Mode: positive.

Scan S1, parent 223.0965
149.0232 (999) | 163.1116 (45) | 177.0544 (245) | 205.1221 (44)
Ion formula C12H15O4+; adduct and structure open. Retention time: 532 s.
Assigned peaks: 177.0544 = C10H9O3+ loss of C2H6O; 149.0232 = C8H5O3+ loss of C4H10O

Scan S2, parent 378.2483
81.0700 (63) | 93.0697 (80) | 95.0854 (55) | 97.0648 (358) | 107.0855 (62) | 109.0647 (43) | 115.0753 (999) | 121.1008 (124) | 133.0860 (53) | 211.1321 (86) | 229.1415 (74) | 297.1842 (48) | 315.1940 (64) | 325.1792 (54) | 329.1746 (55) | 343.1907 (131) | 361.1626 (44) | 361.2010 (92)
Ion C18H36NO7+, likely [M+NH4]+ of C18H32O7; structure open. Retention time: 537 s.
Assigned peaks: 133.0860 = C6H13O3+; 121.1008 = C9H13+; 115.0753 = C6H11O2+; 109.0647 = C7H9O+; 107.0855 = C8H11+; 97.0648 = C6H9O+; 95.0854 = C7H11+; 93.0697 = C7H9+; 81.0700 = C6H9+

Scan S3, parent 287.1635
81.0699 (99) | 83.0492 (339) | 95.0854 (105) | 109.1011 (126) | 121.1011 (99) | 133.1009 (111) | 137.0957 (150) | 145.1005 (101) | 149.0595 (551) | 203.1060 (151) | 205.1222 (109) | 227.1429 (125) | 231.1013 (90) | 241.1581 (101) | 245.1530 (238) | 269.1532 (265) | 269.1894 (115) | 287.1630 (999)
Ion formula C18H23O3+; adduct and structure open. Retention time: 547 s.
Assigned peaks: 287.1630 = C18H23O3+ precursor; 269.1532 = C18H21O2+ loss of H2O; 245.1530 = C16H21O2+ loss of C2H2O; 241.1581 = C17H21O+ loss of CH2O2; 231.1013 = C14H15O3+ loss of C4H8; 227.1429 = C16H19O+ loss of C2H4O2; 205.1222 = C13H17O2+ loss of C5H6O; 203.1060 = C13H15O2+ loss of C5H8O; 149.0595 = C9H9O2+; 145.1005 = C11H13+; 137.0957 = C9H13O+; 133.1009 = C10H13+; 121.1011 = C9H13+; 109.1011 = C8H13+; 95.0854 = C7H11+; 83.0492 = C5H7O+; 81.0699 = C6H9+

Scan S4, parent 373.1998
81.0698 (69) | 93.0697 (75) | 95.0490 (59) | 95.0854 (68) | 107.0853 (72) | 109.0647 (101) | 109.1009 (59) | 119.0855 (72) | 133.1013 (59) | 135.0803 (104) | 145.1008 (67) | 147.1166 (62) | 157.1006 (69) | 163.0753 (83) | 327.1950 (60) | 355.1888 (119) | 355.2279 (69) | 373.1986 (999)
Best ion formula, uncertain: C22H29O5+. Retention time: 548 s.
Assigned peaks: 373.1986 = C22H29O5+ precursor; 355.1888 = C22H27O4+ loss of H2O; 327.1950 = C21H27O3+ loss of CH2O2; 163.0753 = C10H11O2+; 157.1006 = C12H13+; 147.1166 = C11H15+; 145.1008 = C11H13+; 135.0803 = C9H11O+; 133.1013 = C10H13+; 119.0855 = C9H11+; 109.1009 = C8H13+; 109.0647 = C7H9O+; 107.0853 = C8H11+; 95.0854 = C7H11+; 95.0490 = C6H7O+; 93.0697 = C7H9+; 81.0698 = C6H9+

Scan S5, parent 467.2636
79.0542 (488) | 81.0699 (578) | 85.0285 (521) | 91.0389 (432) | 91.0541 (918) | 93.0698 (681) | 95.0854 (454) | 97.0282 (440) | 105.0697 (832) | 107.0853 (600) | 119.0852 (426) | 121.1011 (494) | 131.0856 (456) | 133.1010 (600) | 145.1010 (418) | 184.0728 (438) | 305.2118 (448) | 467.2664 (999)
Best formula C25H38O8 as [M+H]+; not identified further. Retention time: 548 s.
Assigned peaks: 467.2664 = C25H39O8+ precursor; 184.0728 = C9H12O4+•; 145.1010 = C11H13+; 133.1010 = C10H13+; 131.0856 = C10H11+; 121.1011 = C9H13+; 119.0852 = C9H11+; 107.0853 = C8H11+; 105.0697 = C8H9+; 97.0282 = C5H5O2+; 95.0854 = C7H11+; 93.0698 = C7H9+; 91.0541 = C7H7+; 91.0389 = C3H7O3+; 85.0285 = C4H5O2+; 81.0699 = C6H9+; 79.0542 = C6H7+
